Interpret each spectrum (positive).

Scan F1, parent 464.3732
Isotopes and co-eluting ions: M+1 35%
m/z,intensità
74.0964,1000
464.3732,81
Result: Ion formula probably C28H50NO4+. Estimated probability 0.78. Observed at 17.2 min. CE 21.
Peak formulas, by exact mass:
74.0964 = C4H12N+
464.3732 = C28H50NO4+ (precursor)

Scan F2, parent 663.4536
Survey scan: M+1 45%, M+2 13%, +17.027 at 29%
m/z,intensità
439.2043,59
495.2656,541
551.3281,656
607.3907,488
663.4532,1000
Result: Level 2: Tris(2,4-di-tert-butylphenyl)phosphate | C42H63O4P | [M+H]+ | CC(C)(C)c1ccc(OP(=O)(Oc2ccc(C(C)(C)C)cc2C(C)(C)C)Oc2ccc(C(C)(C)C)cc2C(C)(C)C)c(C(C)(C)C)c1. (Organic acids and derivatives / Organic phosphoric acids and derivatives). Observed at 17.3 min. CE 21.
Peak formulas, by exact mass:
439.2043 = C26H32O4P+
495.2656 = C30H40O4P+
551.3281 = C34H48O4P+
607.3907 = C38H56O4P+
663.4532 = C42H64O4P+ (precursor)

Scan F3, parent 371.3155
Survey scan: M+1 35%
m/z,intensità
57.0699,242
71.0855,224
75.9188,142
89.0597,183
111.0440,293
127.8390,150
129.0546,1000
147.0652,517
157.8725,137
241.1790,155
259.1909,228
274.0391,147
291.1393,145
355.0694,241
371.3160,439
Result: [M+H]+ of C22H42O4. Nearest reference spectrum Di(2-ethylhexyl) adipate, CCCCC(CC)COC(=O)CCCCC(=O)OCC(CC)CCCC; the fit is partial, so an isomer is as likely. Compound class: Fatty Acyls. Observed at 17.3 min. CE 21.
Peak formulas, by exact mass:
57.0699 = C4H9+
71.0855 = C5H11+
111.0440 = C6H7O2+
129.0546 = C6H9O3+
147.0652 = C6H11O4+
241.1790 = C14H25O3+
259.1909 = C14H27O4+
371.3160 = C22H43O4+ (precursor)

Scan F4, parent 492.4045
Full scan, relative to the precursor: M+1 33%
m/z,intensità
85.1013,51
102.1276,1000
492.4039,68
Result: Ion formula probably C30H54NO4+. Estimated probability 0.81. Observed at 17.2 min. CE 21.
Peak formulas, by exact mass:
85.1013 = C6H13+
492.4039 = C30H54NO4+ (precursor)

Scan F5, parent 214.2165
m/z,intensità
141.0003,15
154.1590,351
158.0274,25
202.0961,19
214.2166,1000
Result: C13H28NO+; most likely C13H27NO as [M+H]+. No structure assigned. Estimated probability 0.93. Observed at 17.3 min. CE 21.
Peak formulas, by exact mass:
154.1590 = C10H20N+
214.2166 = C13H28NO+ (precursor)

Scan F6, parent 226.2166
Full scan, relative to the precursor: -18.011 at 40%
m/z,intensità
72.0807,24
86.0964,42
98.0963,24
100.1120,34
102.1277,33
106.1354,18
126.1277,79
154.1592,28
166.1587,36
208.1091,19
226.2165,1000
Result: Ion formula probably C14H28NO+. Estimated probability 0.84. Observed at 17.2 min. CE 21.
Peak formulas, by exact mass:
72.0807 = C4H10N+
86.0964 = C5H12N+
98.0963 = C6H12N+
100.1120 = C6H14N+
102.1277 = C6H16N+
126.1277 = C8H16N+
154.1592 = C10H20N+
166.1587 = C11H20N+
226.2165 = C14H28NO+ (precursor)

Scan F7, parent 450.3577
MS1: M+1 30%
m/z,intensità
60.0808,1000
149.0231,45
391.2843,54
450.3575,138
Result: The ion is C27H48NO4+. Estimated probability 0.97. Observed at 17.3 min. CE 21.
Peak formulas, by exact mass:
60.0808 = C3H10N+
149.0231 = C8H5O3+
391.2843 = C24H39O4+
450.3575 = C27H48NO4+ (precursor)

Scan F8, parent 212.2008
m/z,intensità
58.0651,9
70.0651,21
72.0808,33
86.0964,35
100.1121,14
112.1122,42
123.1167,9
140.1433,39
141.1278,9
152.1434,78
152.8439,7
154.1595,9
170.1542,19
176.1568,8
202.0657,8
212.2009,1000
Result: The ion is C13H26NO+. Estimated probability 0.99. Observed at 17.3 min. CE 21.
Peak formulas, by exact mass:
58.0651 = C3H8N+
70.0651 = C4H8N+
72.0808 = C4H10N+
86.0964 = C5H12N+
100.1121 = C6H14N+
112.1122 = C7H14N+
123.1167 = C9H15+
140.1433 = C9H18N+
141.1278 = C9H17O+
152.1434 = C10H18N+
154.1595 = C10H20N+
170.1542 = C10H20NO+
212.2009 = C13H26NO+ (precursor)

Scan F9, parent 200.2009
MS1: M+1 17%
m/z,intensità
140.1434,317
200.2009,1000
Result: The ion is C12H26NO+. Estimated probability 1.00. Observed at 17.2 min. CE 21.
Peak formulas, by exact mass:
140.1434 = C9H18N+
200.2009 = C12H26NO+ (precursor)

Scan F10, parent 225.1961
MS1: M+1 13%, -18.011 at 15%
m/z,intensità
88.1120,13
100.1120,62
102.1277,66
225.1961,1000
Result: [M+H]+ of C13H24N2O: Dicyclohexylurea, O=C(NC1CCCCC1)NC1CCCCC1. Likely class: Organic carbonic acids and derivatives. Estimated probability 0.92. Observed at 17.2 min. CE 21.
Candidates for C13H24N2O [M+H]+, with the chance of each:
Dicyclohexylurea, O=C(NC1CCCCC1)NC1CCCCC1 (0.92)
something else (0.08)
Peak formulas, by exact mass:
88.1120 = C5H14N+
100.1120 = C6H14N+
102.1277 = C6H16N+
225.1961 = C13H25N2O+ (precursor)

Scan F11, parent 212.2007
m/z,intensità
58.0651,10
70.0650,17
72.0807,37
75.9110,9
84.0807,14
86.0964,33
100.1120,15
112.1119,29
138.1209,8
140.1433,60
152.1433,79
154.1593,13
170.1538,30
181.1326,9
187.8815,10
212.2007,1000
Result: The ion is C13H26NO+. Estimated probability 0.99. Observed at 17.2 min. CE 21.
Peak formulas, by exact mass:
58.0651 = C3H8N+
70.0650 = C4H8N+
72.0807 = C4H10N+
84.0807 = C5H10N+
86.0964 = C5H12N+
100.1120 = C6H14N+
112.1119 = C7H14N+
140.1433 = C9H18N+
152.1433 = C10H18N+
154.1593 = C10H20N+
170.1538 = C10H20NO+
212.2007 = C13H26NO+ (precursor)

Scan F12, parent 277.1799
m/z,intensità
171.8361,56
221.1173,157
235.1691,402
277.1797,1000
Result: The ion is C17H25O3+. Estimated probability 0.99. Observed at 17.3 min. CE 21.
Peak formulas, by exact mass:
221.1173 = C13H17O3+
235.1691 = C15H23O2+
277.1797 = C17H25O3+ (precursor)

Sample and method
Source: Homo sapiens; human cytomegalovirus
Instrument: Thermo Orbitrap Exploris 240
Strain: primary human foreskin fibroblasts (HFF)
Method: positive mode, reversed phase C18
Material: cultured primary fibroblast cells
Time: 72 hours post infection
Treatment: HCMV infection with vehicle (water)
Run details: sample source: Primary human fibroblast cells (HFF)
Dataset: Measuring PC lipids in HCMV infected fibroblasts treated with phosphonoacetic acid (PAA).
